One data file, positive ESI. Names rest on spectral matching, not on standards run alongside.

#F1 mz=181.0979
81.034 6 C5H5O+
82.066 32 C5H8N+ (C4H5NO2 lost)
94.066 5 C6H8N+ (C3H5NO2 lost)
109.077 5 C6H9N2+ (C3H4O2 lost)
121.077 47 C7H9N2+ (C2H4O2 lost)
122.085 9
125.072 12 C6H9N2O+ (C3H4O lost)
125.108 5 C7H13N2+ (C2O2 lost)
133.077 51 C8H9N2+ (CH4O2 lost)
134.084 4
135.092 94 C8H11N2+ (CH2O2 lost)
145.077 36 C9H9N2+ (2 H2O lost)
150.079 7
151.073 9
153.103 31 C8H13N2O+ (CO lost)
163.087 100 C9H11N2O+ (H2O lost)
163.123 7
181.098 67 C9H13N2O2+ precursor
ID: Ion formula C9H13N2O2+; adduct and structure open. Estimated probability 0.99. Retention 1.9 min.

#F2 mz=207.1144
82.065 10 C5H8N+
143.086 4
179.119 100 C10H15N2O+ (CO lost)
207.114 14 C11H15N2O2+ precursor
ID: Ion formula C11H15N2O2+; adduct and structure open. Estimated probability 0.99. Retention 1.8 min.
Possible structures for C11H16N2O3 [M+H-H2O]+ (probability): O=C(O)C1CCCN1C(=O)C1=NCCCC1 (in silico) (0.13) | none of these (0.87)

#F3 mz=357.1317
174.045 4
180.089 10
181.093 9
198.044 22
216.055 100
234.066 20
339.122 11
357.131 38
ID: No confident match or formula. Retention 1.1 min.

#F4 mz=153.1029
123.092 23 C7H11N2+ (CH2O lost)
135.092 95 C8H11N2+ (H2O lost)
153.103 100 C8H13N2O+ precursor
ID: Ion formula C8H13N2O+; adduct and structure open. Estimated probability 1.00. Retention 1.8 min.

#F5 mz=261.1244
98.061 16 C5H8NO+
107.050 22 C7H7O+
113.071 4 C5H9N2O+
136.076 88 C8H10NO+
147.045 5 C9H7O2+
151.073 4
154.074 6
155.082 15 C7H11N2O2+
181.098 43
201.097 5
229.092 7
233.096 9
233.129 9 C13H17N2O2+ (CO lost)
247.102 6
261.124 100 C14H17N2O3+ precursor
ID: [M+H]+ of C14H16N2O3. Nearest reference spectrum cyclo(tyrosyl-prolyl), O=C1C(Cc2ccc(O)cc2)N=C(O)C2CCCN12; the fit is partial, so an isomer is as likely. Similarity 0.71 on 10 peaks. Retention 1.1 min.

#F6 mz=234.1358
86.061 6 C4H8NO+
150.078 70 C6H8N5+ (C5H8O lost)
164.094 12 C7H10N5+ (C4H6O lost)
199.099 3 C11H11N4+ (H2O + NH3 lost)
216.125 12 C11H14N5+ (H2O lost)
234.136 100 C11H16N5O+ precursor
ID: Ion C11H16N5O+, likely [M+H]+ of C11H15N5O; structure open. Class: Imidazopyrimidines. Estimated probability 0.96. Retention 1.8 min.
Possible structures for C11H15N5O [M+H]+ (probability): 2-methyl-4-[(9-methylpurin-6-yl)amino]but-2-en-1-ol, CC(=CCNc1ncnc2c1ncn2C)CO (0.30) | 2-methyl-4-[(7-methylpurin-6-yl)amino]but-2-en-1-ol, CC(=CCNc1ncnc2ncn(C)c12)CO (0.04) | CC(=CCNc1ncn(C)c2ncnc1-2)CO (in silico) (0.04) | CC(=CCN(C)c1ncnc2nc[nH]c12)CO (in silico) (0.03) | none of these (0.59)

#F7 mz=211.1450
86.061 3 C4H8NO+
86.097 29 C5H12N+
98.061 8 C5H8NO+
114.092 3 C6H12NO+ (C5H7NO lost)
127.040 2
137.108 5 C8H13N2+ (C3H6O2 lost)
138.129 4 C9H16N+ (C2H3NO2 lost)
139.087 5 C7H11N2O+ (C4H8O lost)
141.103 2 C7H13N2O+ (C4H6O lost)
155.155 3 C9H19N2+ (C2O2 lost)
165.055 3
167.119 3 C9H15N2O+ (C2H4O lost)
175.123 4 C11H15N2+ (2 H2O lost)
183.150 10 C10H19N2O+ (CO lost)
193.051 12
193.105 3
193.134 11 C11H17N2O+ (H2O lost)
211.145 100 C11H19N2O2+ precursor
ID: Ion C11H19N2O2+, likely [M+H]+ of C11H18N2O2; structure open. Estimated probability 0.99. Retention 1.9 min.
Possible structures for C11H18N2O2 [M+H]+ (probability): Cyclo(proline-leucine), CC(C)CC1NC(=O)C2CCCN2C1=O (0.44) | CC(C)CC1C(=O)NC2CCCC(=O)N21 (0.04) | CCCCC1NC(=O)C2CCCN2C1=O (0.03) | none of these (0.49)

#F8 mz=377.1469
229.098 20 C13H13N2O2+
274.120 4 C14H16N3O3+
282.088 7 C15H12N3O3+ (C2H9NO3 lost)
299.091 5
300.099 12 C15H14N3O4+ (C2H7NO2 lost)
334.141 7 C16H20N3O5+ (HNCO lost)
360.120 100 C17H18N3O6+ (NH3 lost)
ID: Ion formula C17H21N4O6+; adduct and structure open. Class: Indoles and derivatives. Estimated probability 1.00. Retention 1.3 min.

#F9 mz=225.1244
82.066 3 C5H8N+
100.076 15 C5H10NO+
179.118 58 C10H15N2O+ (CH2O2 lost)
197.129 3 C10H17N2O2+ (CO lost)
207.114 9 C11H15N2O2+ (H2O lost)
225.124 100 C11H17N2O3+ precursor
ID: Ion formula C11H17N2O3+; adduct and structure open. Estimated probability 0.99. Retention 1.9 min.

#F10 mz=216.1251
85.066 16 C5H9O+
86.061 12 C4H8NO+
95.050 11 C6H7O+
104.071 8 C4H10NO2+
113.060 100 C6H9O2+
ID: Ion C10H18NO4+, likely [M+H]+ of C10H17NO4; structure open. Estimated probability 0.99. Retention 1.9 min.
Possible structures for C10H17NO4 [M+H]+ (probability): Fuscoatramide, CC(=CC(=O)NCCCC(=O)O)CCO (0.48) | CC(=O)CCCC(=O)NCCCC(=O)O (in silico) (0.04) | none of these (0.48)

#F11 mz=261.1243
98.061 15 C5H8NO+
107.050 27 C7H7O+
136.076 91 C8H10NO+
147.045 6 C9H7O2+
154.074 7
155.082 16 C7H11N2O2+
233.129 11 C13H17N2O2+ (CO lost)
261.125 100 C14H17N2O3+ precursor
ID: Level 3: C14H16N2O3 | [M+H]+ | cyclo(tyrosyl-prolyl) or isomer | O=C1C(Cc2ccc(O)cc2)N=C(O)C2CCCN12. Retention 1.0 min.

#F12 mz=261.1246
98.061 17 C5H8NO+
99.045 5
107.050 24 C7H7O+
136.076 91 C8H10NO+
147.045 6 C9H7O2+
151.073 18
154.074 6
155.082 16 C7H11N2O2+
163.073 4
233.129 11 C13H17N2O2+ (CO lost)
261.124 100 C14H17N2O3+ precursor
ID: Level 3: C14H16N2O3 | [M+H]+ | cyclo(tyrosyl-prolyl) or isomer | O=C1C(Cc2ccc(O)cc2)N=C(O)C2CCCN12. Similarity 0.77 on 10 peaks. Retention 1.7 min.

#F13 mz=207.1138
82.066 11 C5H8N+
179.119 100 C10H15N2O+ (CO lost)
207.114 17 C11H15N2O2+ precursor
ID: Ion formula C11H15N2O2+; adduct and structure open. Estimated probability 0.99. Retention 2.3 min.
Possible structures for C11H16N2O3 [M+H-H2O]+ (probability): O=C(O)C1CCCN1C(=O)C1=NCCCC1 (in silico) (0.13) | none of these (0.87)

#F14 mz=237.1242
150.056 100 C8H8NO2+ (C4H9NO lost)
237.123 25 C12H17N2O3+ precursor
ID: Ion formula C12H17N2O3+; adduct and structure open. Estimated probability 1.00. Retention 1.4 min.

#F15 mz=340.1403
85.029 14 C4H5O2+
97.029 5 C5H5O2+
132.045 7 C8H6NO+
132.081 14 C9H10N+
144.081 11 C10H10N+
160.076 100 C10H10NO+
178.087 78 C10H12NO2+
190.087 6 C11H12NO2+
202.087 19 C12H12NO2+
220.098 9 C12H14NO3+
256.098 7 C15H14NO3+ (CH8O4 lost)
304.119 8 C16H18NO5+ (2 H2O lost)
322.129 6 C16H20NO6+ (H2O lost)
ID: Ion C16H22NO7+, likely [M+H]+ of C16H21NO7; structure open. Estimated probability 0.99. Retention 2.1 min.
Possible structures for C16H21NO7 [M+H]+ (probability): OCC1OC(N2c3ccccc3C3(O)CCOC23)C(O)C(O)C1O (0.32) | none of these (0.68)

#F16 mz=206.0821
100.076 1
108.045 1 C6H6NO+ (C5H6O2 lost)
109.053 1
118.065 1 C8H8N+ (C3H4O3 lost)
132.081 2 C9H10N+ (C2H2O3 lost)
136.040 2 C7H6NO2+ (C4H6O lost)
146.061 3 C9H8NO+ (C2H4O2 lost)
148.077 1 C9H10NO+ (C2H2O2 lost)
160.076 14 C10H10NO+ (CH2O2 lost)
175.063 23 C10H9NO2+•
176.071 2 C10H10NO2+ (CH2O lost)
178.087 21 C10H12NO2+ (CO lost)
188.071 5
188.107 1
206.082 100 C11H12NO3+ precursor
ID: Ion C11H12NO3+, likely [M+H]+ of C11H11NO3; structure open. Estimated probability 0.84. Retention 1.9 min.

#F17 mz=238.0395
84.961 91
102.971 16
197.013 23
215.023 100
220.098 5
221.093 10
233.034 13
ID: Unknown. Retention 1.7 min.

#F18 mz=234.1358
150.078 100 C6H8N5+ (C5H8O lost)
199.099 4 C11H11N4+ (H2O + NH3 lost)
216.125 14 C11H14N5+ (H2O lost)
234.136 88 C11H16N5O+ precursor
ID: Ion C11H16N5O+, likely [M+H]+ of C11H15N5O; structure open. Estimated probability 0.98. Retention 1.6 min.
Possible structures for C11H15N5O [M+H]+ (probability): 2-methyl-4-[(9-methylpurin-6-yl)amino]but-2-en-1-ol, CC(=CCNc1ncnc2c1ncn2C)CO (0.30) | 2-methyl-4-[(7-methylpurin-6-yl)amino]but-2-en-1-ol, CC(=CCNc1ncnc2ncn(C)c12)CO (0.04) | CC(=CCNc1ncn(C)c2ncnc1-2)CO (in silico) (0.04) | CC(=CCN(C)c1ncnc2nc[nH]c12)CO (in silico) (0.03) | none of these (0.59)

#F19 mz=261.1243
98.061 15 C5H8NO+
107.050 24 C7H7O+
136.076 86 C8H10NO+
147.045 5 C9H7O2+
151.073 9
154.074 6
155.082 16 C7H11N2O2+
233.129 9 C13H17N2O2+ (CO lost)
261.124 100 C14H17N2O3+ precursor
ID: Level 3: C14H16N2O3 | [M+H]+ | cyclo(tyrosyl-prolyl) or isomer | O=C1C(Cc2ccc(O)cc2)N=C(O)C2CCCN12. Retention 1.5 min.

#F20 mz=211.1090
85.041 20 C3H5N2O+
86.097 15 C5H12N+
96.082 9 C6H10N+
113.108 22 C6H13N2+ (C4H2O3 lost)
141.103 100 C7H13N2O+ (C3H2O2 lost)
169.098 11 C8H13N2O2+ (C2H2O lost)
183.150 5
211.110 26 C10H15N2O3+ precursor
ID: Ion formula C10H15N2O3+; adduct and structure open. Estimated probability 0.94. Retention 1.3 min.

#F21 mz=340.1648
97.029 5 C5H5O2+
164.094 97 C7H10N5+
290.125 8 C13H16N5O3+ (CH6O2 lost)
308.136 41 C13H18N5O4+ (CH4O lost)
322.156 14
340.163 100 C14H22N5O5+ precursor
ID: Ion C14H22N5O5+, likely [M+H]+ of C14H21N5O5; structure open. Estimated probability 0.92. Retention 1.2 min.

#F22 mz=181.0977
82.066 100 C5H8N+ (C4H5NO2 lost)
110.061 4 C6H8NO+ (C3H5NO lost)
125.108 15 C7H13N2+ (C2O2 lost)
153.103 55 C8H13N2O+ (CO lost)
181.098 17 C9H13N2O2+ precursor
ID: Ion formula C9H13N2O2+; adduct and structure open. Another ion of the same compound would help confirm this. Estimated probability 0.96. Retention 1.7 min.

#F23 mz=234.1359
122.020 2
128.071 2
150.078 29 C6H8N5+ (C5H8O lost)
162.078 3 C7H8N5+ (C4H8O lost)
164.094 12 C7H10N5+ (C4H6O lost)
189.114 1 C10H13N4+ (CH3NO lost)
199.098 2 C11H11N4+ (H2O + NH3 lost)
216.125 7 C11H14N5+ (H2O lost)
234.136 100 C11H16N5O+ precursor
ID: Ion C11H16N5O+, likely [M+H]+ of C11H15N5O; structure open. Estimated probability 0.93. Retention 1.4 min.
Possible structures for C11H15N5O [M+H]+ (probability): 2-methyl-4-[(9-methylpurin-6-yl)amino]but-2-en-1-ol, CC(=CCNc1ncnc2c1ncn2C)CO (0.30) | 2-methyl-4-[(7-methylpurin-6-yl)amino]but-2-en-1-ol, CC(=CCNc1ncnc2ncn(C)c12)CO (0.04) | CC(=CCNc1ncn(C)c2ncnc1-2)CO (in silico) (0.04) | CC(=CCN(C)c1ncnc2nc[nH]c12)CO (in silico) (0.03) | none of these (0.59)

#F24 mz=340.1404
97.029 18 C5H5O2+
132.045 6 C8H6NO+
132.081 12 C9H10N+
158.097 5 C11H12N+
160.076 100 C10H10NO+
178.087 87 C10H12NO2+
214.087 5 C13H12NO2+
244.098 9 C14H14NO3+ (C2H8O4 lost)
286.109 10 C16H16NO4+ (3 H2O lost)
304.119 33 C16H18NO5+ (2 H2O lost)
322.130 34 C16H20NO6+ (H2O lost)
340.140 8 C16H22NO7+ precursor
ID: Ion C16H22NO7+, likely [M+H]+ of C16H21NO7; structure open. Estimated probability 0.97. Retention 2.5 min.

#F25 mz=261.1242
98.061 17 C5H8NO+
107.050 25 C7H7O+
136.076 91 C8H10NO+
147.045 5 C9H7O2+
151.073 7
154.074 7
155.082 16 C7H11N2O2+
233.129 11 C13H17N2O2+ (CO lost)
261.124 100 C14H17N2O3+ precursor
ID: [M+H]+ of C14H16N2O3. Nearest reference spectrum cyclo(tyrosyl-prolyl), O=C1C(Cc2ccc(O)cc2)N=C(O)C2CCCN12; the fit is partial, so an isomer is as likely. Retention 1.4 min.

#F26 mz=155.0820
113.072 100 C5H9N2O+ (C2H2O lost)
113.964 4
127.087 5 C6H11N2O+ (CO lost)
137.071 11 C7H9N2O+ (H2O lost)
155.082 36 C7H11N2O2+ precursor
ID: Ion formula C7H11N2O2+; adduct and structure open. Estimated probability 1.00. Retention 1.0 min.

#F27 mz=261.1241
98.061 15 C5H8NO+
107.050 25 C7H7O+
136.076 90 C8H10NO+
147.045 5 C9H7O2+
151.073 6
154.074 5
155.082 16 C7H11N2O2+
233.129 10 C13H17N2O2+ (CO lost)
261.124 100 C14H17N2O3+ precursor
ID: C14H16N2O3, [M+H]+: cyclo(tyrosyl-prolyl) or an isomer (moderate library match). O=C1C(Cc2ccc(O)cc2)N=C(O)C2CCCN12. Retention 1.3 min.

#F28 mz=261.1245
98.061 16 C5H8NO+
107.050 21 C7H7O+
136.076 80 C8H10NO+
147.045 5 C9H7O2+
151.073 6
154.074 5
155.082 12 C7H11N2O2+
233.129 9 C13H17N2O2+ (CO lost)
261.124 100 C14H17N2O3+ precursor
ID: Tentative: cyclo(tyrosyl-prolyl) (C14H16N2O3, [M+H]+), O=C1C(Cc2ccc(O)cc2)N=C(O)C2CCCN12, or a close isomer. Retention 2.4 min.

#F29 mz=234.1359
150.078 100 C6H8N5+ (C5H8O lost)
199.098 4 C11H11N4+ (H2O + NH3 lost)
216.125 14 C11H14N5+ (H2O lost)
234.136 89 C11H16N5O+ precursor
ID: Ion C11H16N5O+, likely [M+H]+ of C11H15N5O; structure open. Estimated probability 0.98. Retention 1.7 min.
Possible structures for C11H15N5O [M+H]+ (probability): 2-methyl-4-[(9-methylpurin-6-yl)amino]but-2-en-1-ol, CC(=CCNc1ncnc2c1ncn2C)CO (0.30) | 2-methyl-4-[(7-methylpurin-6-yl)amino]but-2-en-1-ol, CC(=CCNc1ncnc2ncn(C)c12)CO (0.04) | CC(=CCNc1ncn(C)c2ncnc1-2)CO (in silico) (0.04) | CC(=CCN(C)c1ncnc2nc[nH]c12)CO (in silico) (0.03) | none of these (0.59)

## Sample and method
Organism or sample type: Epicoccum nigrum
Acquired on: Q Exactive
Preparation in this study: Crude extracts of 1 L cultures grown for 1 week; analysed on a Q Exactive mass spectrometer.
Sample: strain: cf0051; setting: dark; material: crude extract of culture; time: 1 week
Dataset: Florida Citrus Strains crude extracts - 02212020
